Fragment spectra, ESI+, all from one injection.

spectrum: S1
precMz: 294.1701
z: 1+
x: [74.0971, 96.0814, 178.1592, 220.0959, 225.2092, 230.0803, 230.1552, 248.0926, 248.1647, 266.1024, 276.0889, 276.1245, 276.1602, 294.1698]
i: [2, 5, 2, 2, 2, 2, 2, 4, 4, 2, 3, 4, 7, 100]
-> The ion is C16H24NO4+. RT = 1.7 min.
Peak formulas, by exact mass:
m/z 74.0971 C4H12N+
m/z 96.0814 C6H10N+
m/z 178.1592 C12H20N+
m/z 230.1552 C15H20NO+ loss of CH2O2 + H2O
m/z 248.1647 C15H22NO2+ loss of CH2O2
m/z 276.1602 C16H22NO3+ loss of H2O
m/z 294.1698 C16H24NO4+ precursor

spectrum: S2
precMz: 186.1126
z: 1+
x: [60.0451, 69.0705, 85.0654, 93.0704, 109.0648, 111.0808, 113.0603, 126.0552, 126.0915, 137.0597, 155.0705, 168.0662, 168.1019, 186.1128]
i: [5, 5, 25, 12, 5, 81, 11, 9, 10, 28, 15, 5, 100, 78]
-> The ion is C9H16NO3+. RT = 1.8 min.
Peak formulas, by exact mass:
m/z 60.0451 C2H6NO+
m/z 69.0705 C5H9+
m/z 85.0654 C5H9O+
m/z 93.0704 C7H9+ loss of C2H7NO3
m/z 109.0648 C7H9O+ loss of C2H7NO2
m/z 111.0808 C7H11O+ loss of C2H5NO2
m/z 113.0603 C6H9O2+ loss of C3H7NO
m/z 126.0552 C6H8NO2+ loss of C3H8O
m/z 126.0915 C7H12NO+ loss of C2H4O2
m/z 137.0597 C8H9O2+ loss of CH7NO
m/z 155.0705 C8H11O3+ loss of CH5N
m/z 168.1019 C9H14NO2+ loss of H2O
m/z 186.1128 C9H16NO3+ precursor

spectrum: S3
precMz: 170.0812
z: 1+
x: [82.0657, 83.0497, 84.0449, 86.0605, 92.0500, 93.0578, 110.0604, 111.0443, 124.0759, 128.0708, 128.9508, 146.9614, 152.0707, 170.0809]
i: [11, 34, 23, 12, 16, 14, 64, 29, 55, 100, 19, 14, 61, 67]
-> The ion is C8H12NO3+. RT = 1.8 min.
Peak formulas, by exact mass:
m/z 82.0657 C5H8N+ loss of C3H4O3
m/z 83.0497 C5H7O+ loss of C3H5NO2
m/z 84.0449 C4H6NO+ loss of C4H6O2
m/z 86.0605 C4H8NO+ loss of C4H4O2
m/z 92.0500 C6H6N+ loss of C2H6O3
m/z 93.0578 C6H7N+•
m/z 110.0604 C6H8NO+ loss of C2H4O2
m/z 111.0443 C6H7O2+ loss of C2H5NO
m/z 124.0759 C7H10NO+ loss of CH2O2
m/z 128.0708 C6H10NO2+ loss of C2H2O
m/z 152.0707 C8H10NO2+ loss of H2O
m/z 170.0809 C8H12NO3+ precursor

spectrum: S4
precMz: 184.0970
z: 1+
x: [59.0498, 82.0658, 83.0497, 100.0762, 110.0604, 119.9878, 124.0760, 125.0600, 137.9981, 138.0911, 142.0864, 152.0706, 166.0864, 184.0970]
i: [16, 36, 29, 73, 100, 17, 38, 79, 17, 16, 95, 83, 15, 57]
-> The ion is C9H14NO3+. RT = 1.8 min.
Peak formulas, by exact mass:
m/z 59.0498 C3H7O+
m/z 82.0658 C5H8N+
m/z 83.0497 C5H7O+
m/z 100.0762 C5H10NO+ loss of C4H4O2
m/z 110.0604 C6H8NO+ loss of C3H6O2
m/z 124.0760 C7H10NO+ loss of C2H4O2
m/z 125.0600 C7H9O2+ loss of C2H5NO
m/z 138.0911 C8H12NO+ loss of CH2O2
m/z 142.0864 C7H12NO2+ loss of C2H2O
m/z 152.0706 C8H10NO2+ loss of CH4O
m/z 166.0864 C9H12NO2+ loss of H2O
m/z 184.0970 C9H14NO3+ precursor

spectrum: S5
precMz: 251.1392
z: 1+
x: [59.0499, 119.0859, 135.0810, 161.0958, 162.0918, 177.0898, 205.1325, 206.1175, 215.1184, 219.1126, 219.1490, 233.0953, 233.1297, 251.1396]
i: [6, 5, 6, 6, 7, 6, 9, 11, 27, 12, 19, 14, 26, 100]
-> The ion is C13H19N2O3+. RT = 1.8 min.
Peak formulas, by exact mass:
m/z 59.0499 C3H7O+
m/z 119.0859 C9H11+
m/z 135.0810 C9H11O+
m/z 161.0958 C11H13O+ loss of C2H6N2O2
m/z 162.0918 C10H12NO+ loss of C3H7NO2
m/z 206.1175 C12H16NO2+ loss of CH3NO
m/z 215.1184 C13H15N2O+ loss of 2 H2O
m/z 219.1126 C12H15N2O2+ loss of CH4O
m/z 233.1297 C13H17N2O2+ loss of H2O
m/z 251.1396 C13H19N2O3+ precursor
Candidates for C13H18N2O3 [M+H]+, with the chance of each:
Cladosin C (major tautomer), CC(C)=C1NC(=O)C(C(=N)C=CCC(C)O)=C1O 0.10
other 0.90

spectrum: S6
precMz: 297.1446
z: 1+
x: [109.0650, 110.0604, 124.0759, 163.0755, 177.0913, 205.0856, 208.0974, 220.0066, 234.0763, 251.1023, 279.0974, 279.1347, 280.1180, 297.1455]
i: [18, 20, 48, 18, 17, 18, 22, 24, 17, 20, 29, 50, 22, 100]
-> The ion is C14H21N2O5+. RT = 1.9 min.
Peak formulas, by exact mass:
m/z 109.0650 C7H9O+
m/z 110.0604 C6H8NO+
m/z 124.0759 C7H10NO+
m/z 163.0755 C10H11O2+
m/z 177.0913 C11H13O2+
m/z 205.0856 C12H13O3+ loss of C2H8N2O2
m/z 208.0974 C11H14NO3+ loss of C3H7NO2
m/z 234.0763 C12H12NO4+ loss of C2H9NO
m/z 279.1347 C14H19N2O4+ loss of H2O
m/z 280.1180 C14H18NO5+ loss of NH3
m/z 297.1455 C14H21N2O5+ precursor

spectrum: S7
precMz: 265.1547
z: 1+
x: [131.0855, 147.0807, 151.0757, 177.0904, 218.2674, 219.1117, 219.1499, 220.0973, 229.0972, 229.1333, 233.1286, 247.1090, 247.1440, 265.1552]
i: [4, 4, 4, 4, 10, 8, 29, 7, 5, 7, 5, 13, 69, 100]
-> The ion is C14H21N2O3+. RT = 2.0 min.
Peak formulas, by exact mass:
m/z 131.0855 C10H11+
m/z 147.0807 C10H11O+
m/z 151.0757 C9H11O2+
m/z 219.1499 C13H19N2O+ loss of CH2O2
m/z 220.0973 C12H14NO3+ loss of C2H7N
m/z 229.1333 C14H17N2O+ loss of 2 H2O
m/z 233.1286 C13H17N2O2+ loss of CH4O
m/z 247.1440 C14H19N2O2+ loss of H2O
m/z 265.1552 C14H21N2O3+ precursor

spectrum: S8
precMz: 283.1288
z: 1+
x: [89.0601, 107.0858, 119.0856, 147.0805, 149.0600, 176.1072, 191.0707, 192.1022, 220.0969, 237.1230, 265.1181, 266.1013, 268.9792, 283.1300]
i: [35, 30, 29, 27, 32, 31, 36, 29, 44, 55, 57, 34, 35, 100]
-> The ion is C13H19N2O5+. RT = 2.0 min.
Peak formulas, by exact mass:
m/z 89.0601 C4H9O2+
m/z 107.0858 C8H11+
m/z 119.0856 C9H11+
m/z 147.0805 C10H11O+
m/z 149.0600 C9H9O2+
m/z 176.1072 C11H14NO+
m/z 191.0707 C11H11O3+ loss of C2H8N2O2
m/z 192.1022 C11H14NO2+ loss of C2H5NO3
m/z 220.0969 C12H14NO3+ loss of CH5NO2
m/z 265.1181 C13H17N2O4+ loss of H2O
m/z 283.1300 C13H19N2O5+ precursor

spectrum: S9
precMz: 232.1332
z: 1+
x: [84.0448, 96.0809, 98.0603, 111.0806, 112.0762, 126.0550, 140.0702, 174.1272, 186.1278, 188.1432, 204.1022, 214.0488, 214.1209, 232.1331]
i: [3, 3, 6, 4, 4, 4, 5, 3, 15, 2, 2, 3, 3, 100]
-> The ion is C14H18NO2+. RT = 2.1 min.
Peak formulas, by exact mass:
m/z 84.0448 C4H6NO+
m/z 96.0809 C6H10N+
m/z 98.0603 C5H8NO+
m/z 111.0806 C7H11O+
m/z 112.0762 C6H10NO+
m/z 126.0550 C6H8NO2+
m/z 140.0702 C7H10NO2+ loss of C7H8
m/z 186.1278 C13H16N+ loss of CH2O2
m/z 188.1432 C13H18N+ loss of CO2
m/z 204.1022 C12H14NO2+ loss of C2H4
m/z 232.1331 C14H18NO2+ precursor

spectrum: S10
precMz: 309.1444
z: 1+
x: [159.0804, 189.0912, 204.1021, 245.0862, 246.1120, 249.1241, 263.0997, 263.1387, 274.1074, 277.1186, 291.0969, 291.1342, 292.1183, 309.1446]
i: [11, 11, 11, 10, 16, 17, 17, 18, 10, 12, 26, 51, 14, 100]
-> The ion is C15H21N2O5+. RT = 2.1 min.
Peak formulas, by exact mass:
m/z 159.0804 C11H11O+
m/z 189.0912 C12H13O2+
m/z 204.1021 C12H14NO2+
m/z 249.1241 C13H17N2O3+ loss of C2H4O2
m/z 274.1074 C15H16NO4+ loss of H2O + NH3
m/z 277.1186 C14H17N2O4+ loss of CH4O
m/z 291.1342 C15H19N2O4+ loss of H2O
m/z 292.1183 C15H18NO5+ loss of NH3
m/z 309.1446 C15H21N2O5+ precursor

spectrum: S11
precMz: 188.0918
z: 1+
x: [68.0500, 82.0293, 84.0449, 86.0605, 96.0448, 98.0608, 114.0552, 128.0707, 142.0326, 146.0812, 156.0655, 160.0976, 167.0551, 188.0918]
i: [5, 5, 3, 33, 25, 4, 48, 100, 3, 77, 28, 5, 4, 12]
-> The ion is C8H14NO4+. RT = 2.1 min.
Peak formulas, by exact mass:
m/z 68.0500 C4H6N+
m/z 82.0293 C4H4NO+
m/z 86.0605 C4H8NO+
m/z 96.0448 C5H6NO+ loss of C3H8O3
m/z 98.0608 C5H8NO+ loss of C3H6O3
m/z 114.0552 C5H8NO2+ loss of C3H6O2
m/z 128.0707 C6H10NO2+ loss of C2H4O2
m/z 146.0812 C6H12NO3+ loss of C2H2O
m/z 156.0655 C7H10NO3+ loss of CH4O
m/z 160.0976 C7H14NO3+ loss of CO
m/z 188.0918 C8H14NO4+ precursor

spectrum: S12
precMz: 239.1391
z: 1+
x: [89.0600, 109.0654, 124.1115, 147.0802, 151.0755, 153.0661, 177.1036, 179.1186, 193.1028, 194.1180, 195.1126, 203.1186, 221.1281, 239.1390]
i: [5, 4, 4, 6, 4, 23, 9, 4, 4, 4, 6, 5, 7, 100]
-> The ion is C12H19N2O3+. RT = 2.1 min.
Peak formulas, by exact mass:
m/z 109.0654 C7H9O+
m/z 124.1115 C8H14N+
m/z 147.0802 C10H11O+ loss of C2H8N2O2
m/z 151.0755 C9H11O2+ loss of C3H8N2O
m/z 153.0661 C7H9N2O2+ loss of C5H10O
m/z 177.1036 C10H13N2O+ loss of C2H6O2
m/z 179.1186 C10H15N2O+ loss of C2H4O2
m/z 194.1180 C11H16NO2+ loss of CH3NO
m/z 195.1126 C10H15N2O2+ loss of C2H4O
m/z 203.1186 C12H15N2O+ loss of 2 H2O
m/z 239.1390 C12H19N2O3+ precursor

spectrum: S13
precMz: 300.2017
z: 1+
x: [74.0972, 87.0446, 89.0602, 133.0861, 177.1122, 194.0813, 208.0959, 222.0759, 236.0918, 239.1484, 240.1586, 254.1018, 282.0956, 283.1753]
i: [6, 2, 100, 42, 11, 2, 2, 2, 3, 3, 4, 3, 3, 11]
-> [M+NH4]+ of C12H26O7: Hexaethylene glycol, OCCOCCOCCOCCOCCOCCO. Class: Organooxygen compounds. RT = 2.1 min.
Peak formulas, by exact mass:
m/z 89.0602 C4H9O2+ (*CCOCCO)
m/z 133.0861 C6H13O3+ (*CCOCCOCCO)
m/z 283.1753 C12H27O7+ loss of NH3
Candidates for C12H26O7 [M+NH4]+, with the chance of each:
Hexaethylene glycol, OCCOCCOCCOCCOCCOCCO 0.93
other 0.07

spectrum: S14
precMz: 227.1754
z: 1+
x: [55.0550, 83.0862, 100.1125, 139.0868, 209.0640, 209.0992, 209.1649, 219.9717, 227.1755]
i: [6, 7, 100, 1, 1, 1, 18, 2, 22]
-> The ion is C12H23N2O2+. RT = 2.2 min.
Peak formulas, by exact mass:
m/z 55.0550 C4H7+
m/z 83.0862 C6H11+
m/z 100.1125 C6H14N+
m/z 209.1649 C12H21N2O+ loss of H2O
m/z 227.1755 C12H23N2O2+ precursor

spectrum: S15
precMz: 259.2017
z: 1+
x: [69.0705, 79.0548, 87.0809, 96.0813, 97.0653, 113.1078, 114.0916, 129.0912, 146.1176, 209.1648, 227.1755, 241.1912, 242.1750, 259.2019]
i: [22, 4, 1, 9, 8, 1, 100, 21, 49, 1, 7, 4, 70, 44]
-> Ion C13H27N2O3+, likely [M+H]+ of C13H26N2O3; structure open. Class: Fatty Acyls. RT = 2.2 min.
Peak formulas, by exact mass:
m/z 69.0705 C5H9+
m/z 79.0548 C6H7+
m/z 96.0813 C6H10N+
m/z 97.0653 C6H9O+
m/z 114.0916 C6H12NO+
m/z 129.0912 C7H13O2+
m/z 146.1176 C7H16NO2+
m/z 227.1755 C12H23N2O2+ loss of CH4O
m/z 242.1750 C13H24NO3+ loss of NH3
m/z 259.2019 C13H27N2O3+ precursor
Candidates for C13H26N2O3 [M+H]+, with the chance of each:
methyl 6-(6-aminohexanoylamino)hexanoate, COC(=O)CCCCCNC(=O)CCCCCN (in silico) 0.14
other 0.86

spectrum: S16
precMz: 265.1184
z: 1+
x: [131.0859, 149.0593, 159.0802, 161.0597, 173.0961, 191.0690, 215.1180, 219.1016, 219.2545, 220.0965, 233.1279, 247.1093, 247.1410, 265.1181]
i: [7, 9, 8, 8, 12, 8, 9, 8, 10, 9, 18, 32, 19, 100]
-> The ion is C13H17N2O4+. RT = 2.2 min.
Peak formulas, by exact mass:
m/z 131.0859 C10H11+
m/z 149.0593 C9H9O2+
m/z 159.0802 C11H11O+
m/z 161.0597 C10H9O2+
m/z 173.0961 C12H13O+ loss of CH4N2O3
m/z 247.1093 C13H15N2O3+ loss of H2O
m/z 265.1181 C13H17N2O4+ precursor

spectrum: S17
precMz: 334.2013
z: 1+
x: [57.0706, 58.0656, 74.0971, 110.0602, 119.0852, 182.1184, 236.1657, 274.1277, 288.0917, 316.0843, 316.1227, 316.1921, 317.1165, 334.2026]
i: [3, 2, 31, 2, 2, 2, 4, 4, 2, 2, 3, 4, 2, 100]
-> The ion is C19H28NO4+. RT = 2.2 min.
Peak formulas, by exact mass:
m/z 57.0706 C4H9+
m/z 58.0656 C3H8N+
m/z 74.0971 C4H12N+
m/z 110.0602 C6H8NO+
m/z 119.0852 C9H11+
m/z 182.1184 C10H16NO2+
m/z 236.1657 C14H22NO2+ loss of C5H6O2
m/z 316.1921 C19H26NO3+ loss of H2O
m/z 334.2026 C19H28NO4+ precursor

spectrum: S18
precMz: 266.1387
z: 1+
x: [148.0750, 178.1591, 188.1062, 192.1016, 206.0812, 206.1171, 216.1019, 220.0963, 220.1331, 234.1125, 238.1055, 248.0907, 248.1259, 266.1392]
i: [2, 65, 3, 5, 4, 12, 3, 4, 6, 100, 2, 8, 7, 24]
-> The ion is C14H20NO4+. RT = 2.3 min.
Peak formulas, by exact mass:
m/z 178.1591 C12H20N+ loss of C2O4
m/z 192.1016 C11H14NO2+ loss of C3H6O2
m/z 220.1331 C13H18NO2+ loss of CH2O2
m/z 234.1125 C13H16NO3+ loss of CH4O
m/z 266.1392 C14H20NO4+ precursor

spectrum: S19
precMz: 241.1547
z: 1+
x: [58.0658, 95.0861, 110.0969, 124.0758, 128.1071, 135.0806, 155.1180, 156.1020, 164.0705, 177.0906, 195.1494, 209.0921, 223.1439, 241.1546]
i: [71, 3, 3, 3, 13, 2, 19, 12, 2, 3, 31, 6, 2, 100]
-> The ion is C12H21N2O3+. RT = 2.3 min.
Peak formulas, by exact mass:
m/z 58.0658 C3H8N+
m/z 124.0758 C7H10NO+
m/z 128.1071 C7H14NO+
m/z 155.1180 C8H15N2O+ loss of C4H6O2
m/z 156.1020 C8H14NO2+ loss of C4H7NO
m/z 195.1494 C11H19N2O+ loss of CH2O2
m/z 241.1546 C12H21N2O3+ precursor

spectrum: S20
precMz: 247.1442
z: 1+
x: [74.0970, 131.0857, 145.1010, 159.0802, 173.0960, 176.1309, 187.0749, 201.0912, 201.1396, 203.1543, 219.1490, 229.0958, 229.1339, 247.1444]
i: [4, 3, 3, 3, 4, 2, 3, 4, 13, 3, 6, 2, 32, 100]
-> The ion is C14H19N2O2+. RT = 2.3 min.
Peak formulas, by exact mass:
m/z 74.0970 C4H12N+
m/z 131.0857 C10H11+
m/z 145.1010 C11H13+
m/z 159.0802 C11H11O+ loss of C3H8N2O
m/z 173.0960 C12H13O+ loss of C2H6N2O
m/z 201.0912 C13H13O2+ loss of CH6N2
m/z 201.1396 C13H17N2+ loss of CH2O2
m/z 203.1543 C13H19N2+ loss of CO2
m/z 219.1490 C13H19N2O+ loss of CO
m/z 229.1339 C14H17N2O+ loss of H2O
m/z 247.1444 C14H19N2O2+ precursor

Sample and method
Source given for the study: environmental samples
MS platform: Q Exactive
Method: LC-MS/MS positive mode, Q Exactive
Setting: CTD cast seawater
Material: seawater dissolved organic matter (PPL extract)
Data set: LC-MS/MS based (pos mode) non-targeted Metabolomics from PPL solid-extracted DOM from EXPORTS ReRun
Tags: dom, EXPORTS, Marine Metabolomics
MassIVE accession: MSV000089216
